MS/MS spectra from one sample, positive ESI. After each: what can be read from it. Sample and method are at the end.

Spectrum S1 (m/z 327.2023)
327.2007 35 C14H31O8+ precursor
320.8347 12
304.1900 8
288.9880 16
286.2955 13
285.2902 13
283.1772 20 C12H27O7+ loss of C2H4O
280.1295 8
272.1199 8
239.1452 14
222.8600 8
196.0109 8
179.1157 7
177.1152 44
162.9669 7
161.0656 13
155.1077 13 C9H15O2+ loss of C5H16O6
150.0766 10
149.1436 11
147.9972 8
133.0861 49 C6H13O3+ (*CCOCCOCCO)
122.9759 8
109.1006 9
105.0708 12 C8H9+
100.9953 8
90.0668 12
89.0608 100 C4H9O2+ (*CCOCCO)
83.0501 9 C5H7O+
-> Best structure, with high confidence: heptaethylene glycol, OCCOCCOCCOCCOCCOCCOCCO (C14H30O8, [M+H]+). Likely class: Organooxygen compounds. Confidence 1.00. Observed at 0.8 min.
Possible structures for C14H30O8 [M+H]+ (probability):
heptaethylene glycol, OCCOCCOCCOCCOCCOCCOCCO (100%)
other (0%)

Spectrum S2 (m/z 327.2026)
327.1996 24
325.6557 6
325.2751 6
325.1915 9
310.1247 7
309.1519 10
309.1277 6
288.0240 6
283.1731 8
201.1865 6 C12H25O2+ loss of C2H6O6
199.0670 8
197.0841 6
195.1245 13 C8H19O5+ (*OCCOCCOCCOCCO)
178.1170 6
177.1123 33
175.1002 11
168.1097 5
144.0796 6
141.0549 6 C7H9O3+ loss of C7H22O5
134.0878 15
133.0867 74 C6H13O3+ (*CCOCCOCCO)
127.0903 6
124.0832 6
107.0735 10
103.0792 10
103.0384 10
97.1039 5
89.0607 100 C4H9O2+ (*CCOCCO)
-> Best structure, with high confidence: heptaethylene glycol, OCCOCCOCCOCCOCCOCCOCCO (C14H30O8, [M+H]+). Likely class: Organooxygen compounds. Confidence 0.93. Observed at 0.9 min.
Possible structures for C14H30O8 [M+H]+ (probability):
heptaethylene glycol, OCCOCCOCCOCCOCCOCCOCCO (93%)
other (7%)

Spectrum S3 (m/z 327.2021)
327.2041 31 C14H31O8+ precursor
311.1320 25
296.1296 6
292.1764 6
289.8642 11
285.3112 6
283.1761 21
267.2732 6
261.9737 8
254.1045 9
251.0607 7
239.1518 6 C10H23O6+ (*OCCOCCOCCOCCOCCO)
235.1177 7
188.9936 6
178.1189 6
177.1127 26 C8H17O4+ (*CCOCCOCCOCCO)
174.9984 11
170.1130 7
163.1067 6
156.0863 7
153.0165 8
151.1002 6
135.1025 8 C6H15O3+ (*CCOCCOCCO)
133.0871 95 C6H13O3+ (*CCOCCOCCO)
131.0680 9
103.0392 14 C4H7O3+
89.0613 100 C4H9O2+ (*CCOCCO)
87.0468 7
-> Best structure, with high confidence: heptaethylene glycol, OCCOCCOCCOCCOCCOCCOCCO (C14H30O8, [M+H]+). Likely class: Organooxygen compounds. Confidence 1.00. Observed at 2.2 min.
Possible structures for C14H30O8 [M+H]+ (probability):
heptaethylene glycol, OCCOCCOCCOCCOCCOCCOCCO (100%)
other (0%)

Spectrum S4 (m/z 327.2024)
327.2023 27 C14H31O8+ precursor
283.1761 7
239.1511 5 C10H23O6+ loss of C4H8O2
177.1130 30 C8H17O4+ loss of C6H14O4
134.0908 5
133.0869 89 C6H13O3+ loss of C8H18O5
89.0613 100 C4H9O2+
-> heptaethylene glycol, OCCOCCOCCOCCOCCOCCOCCO or a close isomer (C14H30O8, [M+H]+). Likely class: Organooxygen compounds. Confidence 0.98. Observed at 2.3 min.
Possible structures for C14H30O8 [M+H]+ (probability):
heptaethylene glycol, OCCOCCOCCOCCOCCOCCOCCO (48%)
other (52%)

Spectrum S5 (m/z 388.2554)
372.2321 18
371.2293 97 C16H35O9+ loss of NH3
327.2029 7 C14H31O8+ (*OCCOCCOCCOCCOCCOCCOCCO)
283.1769 7 C12H27O7+ (*OCCOCCOCCOCCOCCOCCO)
239.1508 5 C10H23O6+ (*OCCOCCOCCOCCOCCO)
221.1403 10
178.1164 6
177.1133 49 C8H17O4+ (*CCOCCOCCOCCO)
134.0919 4
133.0872 100 C6H13O3+ (*CCOCCOCCO)
90.0648 4
89.0612 84 C4H9O2+ (*CCOCCO)
87.0463 4
-> Best structure, with high confidence: Octaethylene glycol, OCCOCCOCCOCCOCCOCCOCCOCCO (C16H34O9, [M+NH4]+). Likely class: Organooxygen compounds. Confidence 0.91. Observed at 2.4 min.
Possible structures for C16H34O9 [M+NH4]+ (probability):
Octaethylene glycol, OCCOCCOCCOCCOCCOCCOCCOCCO (91%)
other (9%)

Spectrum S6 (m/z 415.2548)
415.2584 16 C18H39O10+ precursor
371.2315 6 C16H35O9+ loss of C2H4O
283.1745 4
221.1422 5
177.1137 43 C8H17O4+ (*CCOCCOCCOCCO)
134.0907 7
133.0873 94 C6H13O3+ (*CCOCCOCCO)
107.0716 4 C4H11O3+ (*OCCOCCO)
89.0615 100
87.0442 5 C4H7O2+
-> [M+H]+ of Nonaethylene glycol (C18H38O10); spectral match. OCCOCCOCCOCCOCCOCCOCCOCCOCCO. Belongs to Organooxygen compounds. Observed at 2.4 min.

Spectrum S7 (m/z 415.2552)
415.2523 15 C18H39O10+ precursor
371.2281 8
221.1396 6 C10H21O5+ (*CCOCCOCCOCCOCCO)
177.1141 37 C8H17O4+ (*CCOCCOCCOCCO)
134.0905 8
133.0873 89 C6H13O3+ (*CCOCCOCCO)
131.0716 4 C6H11O3+
89.0615 100
87.0464 4
-> Level 2: Nonaethylene glycol | C18H38O10 | [M+H]+ | OCCOCCOCCOCCOCCOCCOCCOCCOCCO. (Organooxygen compounds). Observed at 2.4 min.

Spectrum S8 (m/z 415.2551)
415.2544 17 C18H39O10+ precursor
221.1402 6 C10H21O5+ (*CCOCCOCCOCCOCCO)
178.1164 5
177.1134 40 C8H17O4+ (*CCOCCOCCOCCO)
134.0913 5
133.0871 97 C6H13O3+ (*CCOCCOCCO)
89.0612 100 C4H9O2+ (*CCOCCO)
87.0457 4 C4H7O2+
-> [M+H]+, C18H38O10, OCCOCCOCCOCCOCCOCCOCCOCCOCCO, Nonaethylene glycol [level 2]. Class: Organic oxygen compounds / Organooxygen compounds. Observed at 2.5 min.

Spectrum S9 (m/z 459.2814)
459.2809 12 C20H43O11+ precursor
221.1398 7 C10H21O5+ (*CCOCCOCCOCCOCCO)
177.1134 35 C8H17O4+ (*CCOCCOCCOCCO)
134.0901 5
133.0871 90 C6H13O3+ (*CCOCCOCCO)
89.0613 100 C4H9O2+ (*CCOCCO)
87.0455 6 C4H7O2+
-> Best structure, with high confidence: decaethylene glycol, OCCOCCOCCOCCOCCOCCOCCOCCOCCOCCO (C20H42O11, [M+H]+). Likely class: Organooxygen compounds. Confidence 0.90. Observed at 2.5 min.
Possible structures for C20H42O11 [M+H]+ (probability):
decaethylene glycol, OCCOCCOCCOCCOCCOCCOCCOCCOCCOCCO (90%)
other (10%)

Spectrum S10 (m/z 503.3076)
503.3092 9 C22H47O12+ precursor
221.1393 6 C10H21O5+ (*CCOCCOCCOCCOCCO)
177.1130 36 C8H17O4+ (*CCOCCOCCOCCO)
175.0984 4 C8H15O4+
133.0872 100 C6H13O3+ (*CCOCCOCCO)
131.0719 5 C6H11O3+
107.0712 5 C4H11O3+ (*OCCOCCO)
90.0645 5
89.0613 94 C4H9O2+ (*CCOCCO)
87.0457 10 C4H7O2+
-> Level 2: undecaethylene glycol | C22H46O12 | [M+H]+ | C(COCCOCCOCCO)OCCOCCOCCOCCOCCOCCOCCO. Class: Organic oxygen compounds / Organooxygen compounds. Observed at 2.5 min.

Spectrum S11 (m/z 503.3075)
503.3079 10 C22H47O12+ precursor
221.1393 7 C10H21O5+ (*CCOCCOCCOCCOCCO)
177.1131 40 C8H17O4+ (*CCOCCOCCOCCO)
134.0907 5
133.0871 100 C6H13O3+ (*CCOCCOCCO)
131.0713 4 C6H11O3+
89.0613 96 C4H9O2+ (*CCOCCO)
87.0457 8 C4H7O2+
-> Level 2: undecaethylene glycol | C22H46O12 | [M+H]+ | OCCOCCOCCOCCOCCOCCOCCOCCOCCOCCOCCO. Compound class: Organic oxygen compounds / Organooxygen compounds. Observed at 2.5 min.

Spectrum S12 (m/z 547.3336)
547.3338 14 C24H51O13+ precursor
221.1388 9
177.1131 49 C8H17O4+
175.0975 5 C8H15O4+
134.0904 5
133.0870 100 C6H13O3+
131.0721 5 C6H11O3+
107.0714 4 C4H11O3+
90.0642 4
89.0610 100 C4H9O2+
87.0455 10 C4H7O2+
-> Ion formula C24H51O13+; adduct and structure open. Likely class: Organooxygen compounds. Confidence 0.99. Observed at 2.6 min.

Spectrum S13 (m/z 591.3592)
591.3594 16 C26H55O14+ precursor
315.1564 4
265.1645 5
221.1415 10
178.1158 4
177.1131 51 C8H17O4+ (*CCOCCOCCOCCO)
175.0962 9
134.0908 8
133.0867 100 C6H13O3+ (*CCOCCOCCO)
131.0713 6 C6H11O3+
107.0725 4
90.0622 4
89.0613 94 C4H9O2+ (*CCOCCO)
87.0464 12
-> Putatively HO-PEG13-OH (C26H54O14, [M+H]+): OCCOCCOCCOCCOCCOCCOCCOCCOCCOCCOCCOCCOCCO. Observed at 2.6 min.

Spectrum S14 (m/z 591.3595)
591.3587 13 C26H55O14+ precursor
221.1405 12 C10H21O5+ (*CCOCCOCCOCCOCCO)
177.1132 45 C8H17O4+ (*CCOCCOCCOCCO)
175.0970 6 C8H15O4+
134.0913 7
133.0870 98 C6H13O3+ (*CCOCCOCCO)
131.0718 7 C6H11O3+
107.0716 4
89.0614 100 C4H9O2+ (*CCOCCO)
87.0455 12 C4H7O2+
-> [M+H]+, C26H54O14, OCCOCCOCCOCCOCCOCCOCCOCCOCCOCCOCCOCCOCCO, HO-PEG13-OH [level 2]. Observed at 2.6 min.

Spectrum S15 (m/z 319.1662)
319.1699 11 C17H23N2O4+ precursor
317.1950 8
317.1544 5
302.1001 7
301.1534 23
292.1730 7
291.1719 19 C16H23N2O3+ loss of CO
273.1599 15
259.1449 5
257.0919 6
255.1163 4
231.1476 6
208.1201 5
195.0867 7
194.0824 53 C10H12NO3+ loss of C7H11NO
176.0720 10 C10H10NO2+ loss of C7H13NO2
166.0878 100 C9H12NO2+ loss of C8H11NO2
162.1166 5
162.0583 5
149.0814 11
148.0776 77 C9H10NO+ loss of C8H13NO3
146.0930 6
134.0593 10
124.0758 8 C7H10NO+ loss of C10H13NO3
120.0829 5
89.0605 12
-> Ion C17H23N2O4+, likely [M+H]+ of C17H22N2O4; structure open. Confidence 0.93. Observed at 2.8 min.

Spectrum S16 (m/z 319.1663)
319.1669 13 C17H23N2O4+ precursor
317.1978 8
317.1768 7
304.1153 6
303.1767 14
301.1559 41
292.1730 6
291.1712 11
274.1620 9
273.1605 30
259.1428 9
215.1303 11 C11H19O4+ loss of C6H4N2
195.0881 16
194.0822 72 C10H12NO3+ loss of C7H11NO
177.1080 6
176.0714 14 C10H10NO2+ loss of C7H13NO2
167.0918 17
166.0869 86 C9H12NO2+ loss of C8H11NO2
149.0814 9
148.0778 100 C9H10NO+ loss of C8H13NO3
136.0739 9
134.0609 26 C8H8NO+ loss of C9H15NO3
133.0872 11
132.0804 8
124.0819 10
120.0828 6
107.0756 9
89.0608 17
-> Ion C17H23N2O4+, likely [M+H]+ of C17H22N2O4; structure open. Confidence 0.92. Observed at 2.8 min.

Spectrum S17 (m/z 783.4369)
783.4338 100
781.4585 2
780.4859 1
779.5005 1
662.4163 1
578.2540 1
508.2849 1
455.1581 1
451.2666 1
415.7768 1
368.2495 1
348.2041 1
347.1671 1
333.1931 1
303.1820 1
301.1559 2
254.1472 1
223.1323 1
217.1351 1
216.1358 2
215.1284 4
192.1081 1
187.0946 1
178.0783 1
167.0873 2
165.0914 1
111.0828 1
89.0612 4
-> Unknown. Observed at 3.0 min.

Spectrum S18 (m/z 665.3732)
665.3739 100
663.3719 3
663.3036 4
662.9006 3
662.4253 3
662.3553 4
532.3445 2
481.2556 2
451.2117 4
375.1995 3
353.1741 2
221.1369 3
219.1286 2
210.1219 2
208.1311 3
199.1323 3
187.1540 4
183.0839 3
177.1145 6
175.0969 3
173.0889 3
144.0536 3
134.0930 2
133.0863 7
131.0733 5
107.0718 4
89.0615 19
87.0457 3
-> Not annotated. Observed at 3.1 min.

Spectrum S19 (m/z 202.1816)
202.1812 100 C11H24NO2+ precursor
184.1713 13 C11H22NO+ loss of H2O
174.1872 41 C10H24NO+ loss of CO
156.1760 5 C10H22N+ loss of CH2O2
-> Ion C11H24NO2+, likely [M+H]+ of C11H23NO2; structure open. Confidence 0.97. Observed at 3.2 min.
Possible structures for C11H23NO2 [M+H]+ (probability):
CCCCCCCCN(C=O)CCO (in silico) (18%)
other (82%)

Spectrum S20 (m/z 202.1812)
202.1818 100 C11H24NO2+ precursor
185.1737 2
184.1703 18 C11H22NO+ loss of H2O
174.1862 41 C10H24NO+ loss of CO
156.1758 3 C10H22N+ loss of CH2O2
-> Ion C11H24NO2+, likely [M+H]+ of C11H23NO2; structure open. Confidence 0.96. Observed at 3.3 min.
Possible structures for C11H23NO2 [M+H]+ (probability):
CCCCCCCCN(C=O)CCO (in silico) (18%)
other (82%)

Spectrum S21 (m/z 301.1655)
299.2202 6
295.1541 4
281.2256 6
263.2090 8
254.2562 5
244.2274 5
241.1425 4
240.1625 7
200.2039 5
193.1396 6
183.1070 4
161.1332 6 C12H17+ loss of C3H8O6
161.0396 4
139.1148 7
137.1387 6
134.1065 5
133.0853 5
122.1079 12
121.1020 100 C9H13+ loss of C6H12O6
119.0884 6
105.0752 4
101.0613 5 C5H9O2+
95.0877 12
95.0497 4 C6H7O+
93.0713 36 C7H9+
91.0560 5
79.0561 20
-> Ion formula C15H25O6+; adduct and structure open. Confidence 0.97. Observed at 3.3 min.

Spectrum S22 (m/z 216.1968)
216.1970 97 C12H26NO2+ precursor
198.1864 6 C12H24NO+ loss of H2O
174.1874 100 C10H24NO+ loss of C2H2O
156.1762 25 C10H22N+ loss of C2H4O2
-> Ion C12H26NO2+, likely [M+H]+ of C12H25NO2; structure open. Likely class: Carboxylic acids and derivatives. Confidence 0.99. Observed at 3.3 min.
Possible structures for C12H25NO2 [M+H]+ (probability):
CCCCCCCCN(CCO)C(C)=O (in silico) (20%)
other (80%)

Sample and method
Species: Homo sapiens
Instrument: maXis
Sample: method: maXis QTOF LC-MS; treatment: diet with fewer than 10 types of plants
Dataset: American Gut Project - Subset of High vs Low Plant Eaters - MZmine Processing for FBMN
